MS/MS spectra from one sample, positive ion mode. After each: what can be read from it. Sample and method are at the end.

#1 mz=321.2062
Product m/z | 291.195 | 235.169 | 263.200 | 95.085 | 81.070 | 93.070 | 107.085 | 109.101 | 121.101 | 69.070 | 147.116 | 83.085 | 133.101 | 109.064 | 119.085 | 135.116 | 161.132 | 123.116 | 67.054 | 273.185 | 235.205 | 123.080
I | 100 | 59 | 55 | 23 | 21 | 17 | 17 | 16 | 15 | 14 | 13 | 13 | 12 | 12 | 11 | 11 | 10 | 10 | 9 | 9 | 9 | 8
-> The ion is C19H29O4+. RT 10.4 min.

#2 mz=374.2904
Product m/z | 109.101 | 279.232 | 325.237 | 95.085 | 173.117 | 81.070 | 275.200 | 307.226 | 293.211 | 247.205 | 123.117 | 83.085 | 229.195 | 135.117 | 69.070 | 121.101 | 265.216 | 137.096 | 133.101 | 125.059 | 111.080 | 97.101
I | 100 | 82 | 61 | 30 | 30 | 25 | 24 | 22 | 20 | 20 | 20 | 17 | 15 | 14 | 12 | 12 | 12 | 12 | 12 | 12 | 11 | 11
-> Ion C20H40NO5+, likely [M+NH4]+ of C20H36O5; structure open. RT 10.4 min.

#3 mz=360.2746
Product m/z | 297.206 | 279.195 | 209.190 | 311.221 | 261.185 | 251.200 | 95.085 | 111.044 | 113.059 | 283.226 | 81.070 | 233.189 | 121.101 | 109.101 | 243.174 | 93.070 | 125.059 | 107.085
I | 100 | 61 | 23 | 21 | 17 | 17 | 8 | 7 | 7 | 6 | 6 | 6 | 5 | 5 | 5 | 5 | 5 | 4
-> The ion is C19H38NO5+. RT 10.4 min.

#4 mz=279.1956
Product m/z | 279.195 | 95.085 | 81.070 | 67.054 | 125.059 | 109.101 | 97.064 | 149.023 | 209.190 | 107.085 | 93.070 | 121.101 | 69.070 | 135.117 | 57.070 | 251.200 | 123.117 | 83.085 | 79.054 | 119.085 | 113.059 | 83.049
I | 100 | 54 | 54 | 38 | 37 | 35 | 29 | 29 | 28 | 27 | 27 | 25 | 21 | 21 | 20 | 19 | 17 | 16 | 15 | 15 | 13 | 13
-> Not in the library, but it fragments like b-Caryophyllene oxide (C=C1CCC2OC2(C)CCC2C1CC2(C)C) offset by +58.0055 = +C2H2O2. So [M+H]+ of C17H26O3. The link is tentative. Possibly an in-source product of scan 3. RT 10.5 min.

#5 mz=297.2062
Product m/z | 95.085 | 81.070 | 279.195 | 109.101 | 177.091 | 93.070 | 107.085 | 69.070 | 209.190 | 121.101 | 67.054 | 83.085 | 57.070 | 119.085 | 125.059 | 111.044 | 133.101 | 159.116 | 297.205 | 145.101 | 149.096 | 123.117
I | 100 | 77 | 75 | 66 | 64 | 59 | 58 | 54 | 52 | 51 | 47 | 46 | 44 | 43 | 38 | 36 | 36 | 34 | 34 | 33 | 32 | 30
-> The ion is C17H29O4+. RT 10.5 min.

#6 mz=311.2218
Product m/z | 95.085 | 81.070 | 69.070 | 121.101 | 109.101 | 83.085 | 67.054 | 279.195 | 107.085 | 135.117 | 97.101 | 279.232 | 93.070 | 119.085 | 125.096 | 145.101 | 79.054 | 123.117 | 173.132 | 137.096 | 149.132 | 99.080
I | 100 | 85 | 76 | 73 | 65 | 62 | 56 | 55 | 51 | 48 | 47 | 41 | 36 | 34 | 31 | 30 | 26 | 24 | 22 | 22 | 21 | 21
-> The ion is C18H31O4+. RT 10.5 min.

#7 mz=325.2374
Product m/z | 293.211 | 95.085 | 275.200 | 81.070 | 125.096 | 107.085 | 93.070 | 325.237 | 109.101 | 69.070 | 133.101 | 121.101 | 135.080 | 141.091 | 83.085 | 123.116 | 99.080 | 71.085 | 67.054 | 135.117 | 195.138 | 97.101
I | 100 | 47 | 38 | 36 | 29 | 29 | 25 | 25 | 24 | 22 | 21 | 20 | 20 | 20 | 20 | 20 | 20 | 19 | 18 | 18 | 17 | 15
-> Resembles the [M+H-H2O]+ spectrum of FA 18:2;O3 (m/z 311.2217); the precursor differs by +CH2. That gives C19H33O4+. The formula is firmer than the structure. Co-elutes with scan 2, which gives this ion as a fragment: possibly formed in the source. RT 10.5 min.

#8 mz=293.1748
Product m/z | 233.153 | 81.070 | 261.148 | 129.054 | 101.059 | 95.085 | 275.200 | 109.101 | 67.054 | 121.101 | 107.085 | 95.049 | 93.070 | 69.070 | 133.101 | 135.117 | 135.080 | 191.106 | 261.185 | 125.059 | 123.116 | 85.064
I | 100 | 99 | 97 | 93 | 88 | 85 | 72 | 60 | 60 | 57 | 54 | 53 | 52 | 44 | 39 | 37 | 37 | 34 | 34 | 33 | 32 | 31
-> The ion is C17H25O4+. Possibly formed in the source. RT 10.5 min.

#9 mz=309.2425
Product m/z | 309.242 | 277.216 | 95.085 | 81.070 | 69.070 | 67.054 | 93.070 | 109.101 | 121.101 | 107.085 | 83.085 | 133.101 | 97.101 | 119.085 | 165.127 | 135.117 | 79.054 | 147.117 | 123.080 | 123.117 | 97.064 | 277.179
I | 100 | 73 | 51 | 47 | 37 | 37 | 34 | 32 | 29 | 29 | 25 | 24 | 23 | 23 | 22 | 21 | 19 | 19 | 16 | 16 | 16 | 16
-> The ion is C19H33O3+. RT 10.5 min.

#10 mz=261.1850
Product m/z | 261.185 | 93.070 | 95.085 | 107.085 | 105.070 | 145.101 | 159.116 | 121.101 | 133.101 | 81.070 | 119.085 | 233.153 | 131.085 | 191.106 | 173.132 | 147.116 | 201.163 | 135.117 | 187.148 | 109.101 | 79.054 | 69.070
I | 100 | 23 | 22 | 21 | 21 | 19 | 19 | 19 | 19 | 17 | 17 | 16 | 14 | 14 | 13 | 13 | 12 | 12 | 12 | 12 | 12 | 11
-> The ion is C17H25O2+. RT 10.5 min.

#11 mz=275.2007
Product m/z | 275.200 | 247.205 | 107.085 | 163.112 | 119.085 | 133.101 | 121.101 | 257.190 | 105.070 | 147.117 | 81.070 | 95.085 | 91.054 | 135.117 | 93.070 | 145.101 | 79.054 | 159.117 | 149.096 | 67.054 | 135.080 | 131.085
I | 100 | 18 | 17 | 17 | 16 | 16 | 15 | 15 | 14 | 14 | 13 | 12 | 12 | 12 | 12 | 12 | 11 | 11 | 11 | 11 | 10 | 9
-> The ion is C18H27O2+. RT 10.5 min.

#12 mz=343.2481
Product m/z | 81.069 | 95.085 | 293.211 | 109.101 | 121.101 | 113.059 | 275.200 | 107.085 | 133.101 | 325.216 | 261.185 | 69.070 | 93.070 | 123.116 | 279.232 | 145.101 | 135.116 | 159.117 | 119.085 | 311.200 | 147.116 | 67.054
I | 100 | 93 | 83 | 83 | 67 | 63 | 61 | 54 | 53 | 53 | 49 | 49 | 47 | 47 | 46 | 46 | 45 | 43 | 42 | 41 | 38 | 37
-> Ion C19H35O5+, likely [M+H]+ of C19H34O5; structure open. RT 10.5 min.

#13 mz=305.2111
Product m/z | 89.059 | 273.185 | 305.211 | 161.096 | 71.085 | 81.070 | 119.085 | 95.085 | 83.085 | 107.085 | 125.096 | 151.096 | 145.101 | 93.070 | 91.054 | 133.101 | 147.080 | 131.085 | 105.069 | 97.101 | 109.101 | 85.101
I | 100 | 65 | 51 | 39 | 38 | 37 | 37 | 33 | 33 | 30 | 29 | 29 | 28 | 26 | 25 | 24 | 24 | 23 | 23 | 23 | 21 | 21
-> The ion is C19H29O3+. RT 10.5 min.

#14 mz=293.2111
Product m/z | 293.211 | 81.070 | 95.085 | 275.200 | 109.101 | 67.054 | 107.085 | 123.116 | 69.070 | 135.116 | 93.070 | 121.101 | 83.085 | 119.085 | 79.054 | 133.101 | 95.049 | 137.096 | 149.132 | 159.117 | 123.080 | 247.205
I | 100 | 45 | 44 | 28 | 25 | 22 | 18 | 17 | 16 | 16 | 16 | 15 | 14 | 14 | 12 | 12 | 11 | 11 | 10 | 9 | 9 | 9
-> The ion is C18H29O3+. RT 10.5 min.

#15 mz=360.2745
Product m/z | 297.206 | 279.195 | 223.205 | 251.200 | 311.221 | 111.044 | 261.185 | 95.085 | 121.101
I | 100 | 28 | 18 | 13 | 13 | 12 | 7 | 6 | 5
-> Ion C19H38NO5+, likely [M+NH4]+ of C19H34O5; structure open. RT 10.6 min.

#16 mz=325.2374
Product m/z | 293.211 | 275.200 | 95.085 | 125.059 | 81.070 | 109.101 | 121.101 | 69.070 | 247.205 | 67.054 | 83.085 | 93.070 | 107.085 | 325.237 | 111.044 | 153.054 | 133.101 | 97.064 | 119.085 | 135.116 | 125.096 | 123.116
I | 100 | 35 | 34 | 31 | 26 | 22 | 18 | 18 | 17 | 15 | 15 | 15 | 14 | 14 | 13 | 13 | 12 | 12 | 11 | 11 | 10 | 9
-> The ion is C19H33O4+. RT 10.6 min.

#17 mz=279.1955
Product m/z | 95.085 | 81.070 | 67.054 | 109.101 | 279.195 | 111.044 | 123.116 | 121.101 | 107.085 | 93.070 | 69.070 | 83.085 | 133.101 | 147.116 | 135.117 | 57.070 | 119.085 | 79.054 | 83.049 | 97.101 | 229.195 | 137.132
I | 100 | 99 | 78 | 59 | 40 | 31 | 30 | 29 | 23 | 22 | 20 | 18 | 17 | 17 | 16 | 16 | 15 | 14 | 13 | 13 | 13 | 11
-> The ion is C17H27O3+. RT 10.6 min.

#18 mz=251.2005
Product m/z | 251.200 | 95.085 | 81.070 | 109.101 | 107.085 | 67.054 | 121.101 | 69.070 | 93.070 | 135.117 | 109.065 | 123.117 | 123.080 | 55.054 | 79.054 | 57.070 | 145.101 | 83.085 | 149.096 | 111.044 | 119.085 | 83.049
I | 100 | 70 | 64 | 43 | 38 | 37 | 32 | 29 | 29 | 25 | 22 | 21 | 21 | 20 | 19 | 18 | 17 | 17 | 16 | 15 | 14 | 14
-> The ion is C16H27O2+. RT 10.6 min.

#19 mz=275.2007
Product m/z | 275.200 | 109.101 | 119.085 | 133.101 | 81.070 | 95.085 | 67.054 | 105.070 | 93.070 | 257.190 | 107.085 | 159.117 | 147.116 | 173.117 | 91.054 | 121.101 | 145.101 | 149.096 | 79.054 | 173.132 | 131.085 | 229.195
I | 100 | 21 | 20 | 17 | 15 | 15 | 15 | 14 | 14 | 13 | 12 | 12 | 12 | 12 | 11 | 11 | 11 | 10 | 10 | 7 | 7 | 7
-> The ion is C18H27O2+. Class: Fatty Acyls. RT 10.6 min.

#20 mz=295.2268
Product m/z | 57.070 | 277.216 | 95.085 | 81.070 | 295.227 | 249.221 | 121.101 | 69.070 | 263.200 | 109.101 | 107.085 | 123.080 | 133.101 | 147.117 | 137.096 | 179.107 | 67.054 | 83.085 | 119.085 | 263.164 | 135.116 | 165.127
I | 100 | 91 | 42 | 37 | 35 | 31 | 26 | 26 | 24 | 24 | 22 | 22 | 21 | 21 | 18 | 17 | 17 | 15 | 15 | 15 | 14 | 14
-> The ion is C18H31O3+. RT 10.6 min.

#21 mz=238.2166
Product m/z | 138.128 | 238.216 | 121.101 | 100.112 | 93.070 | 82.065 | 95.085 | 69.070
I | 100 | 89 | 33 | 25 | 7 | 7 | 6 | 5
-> Ion C15H28NO+, likely [M+H]+ of C15H27NO; structure open. RT 10.6 min.

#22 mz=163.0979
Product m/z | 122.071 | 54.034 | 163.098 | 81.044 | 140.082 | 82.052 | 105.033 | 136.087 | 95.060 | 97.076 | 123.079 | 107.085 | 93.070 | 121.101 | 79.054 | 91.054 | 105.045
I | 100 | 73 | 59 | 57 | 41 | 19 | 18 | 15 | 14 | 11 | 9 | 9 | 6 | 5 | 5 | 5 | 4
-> The ion is C8H11N4+. RT 10.7 min.

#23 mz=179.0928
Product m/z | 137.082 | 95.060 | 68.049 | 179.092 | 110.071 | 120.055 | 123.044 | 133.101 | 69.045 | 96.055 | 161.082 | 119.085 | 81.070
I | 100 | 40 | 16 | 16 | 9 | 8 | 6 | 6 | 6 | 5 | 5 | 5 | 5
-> The ion is C8H11N4O+. RT 10.7 min.

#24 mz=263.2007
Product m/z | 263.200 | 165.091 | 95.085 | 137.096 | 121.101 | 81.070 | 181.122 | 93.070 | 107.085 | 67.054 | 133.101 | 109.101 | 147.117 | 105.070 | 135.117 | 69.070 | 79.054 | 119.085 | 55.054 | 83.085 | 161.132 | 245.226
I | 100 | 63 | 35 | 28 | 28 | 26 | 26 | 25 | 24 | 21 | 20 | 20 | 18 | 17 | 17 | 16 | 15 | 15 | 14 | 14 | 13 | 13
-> The ion is C17H27O2+. RT 10.7 min.

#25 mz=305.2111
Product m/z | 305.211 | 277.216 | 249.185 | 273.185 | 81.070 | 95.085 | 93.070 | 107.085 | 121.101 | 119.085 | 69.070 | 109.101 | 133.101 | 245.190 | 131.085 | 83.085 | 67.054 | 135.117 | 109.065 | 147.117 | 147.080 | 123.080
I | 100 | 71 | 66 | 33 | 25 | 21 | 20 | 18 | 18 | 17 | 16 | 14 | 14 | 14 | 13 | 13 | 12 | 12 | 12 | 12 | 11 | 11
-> The ion is C19H29O3+. RT 10.7 min.

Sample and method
Mass spectrometer: Orbitrap Fusion Lumos
Material: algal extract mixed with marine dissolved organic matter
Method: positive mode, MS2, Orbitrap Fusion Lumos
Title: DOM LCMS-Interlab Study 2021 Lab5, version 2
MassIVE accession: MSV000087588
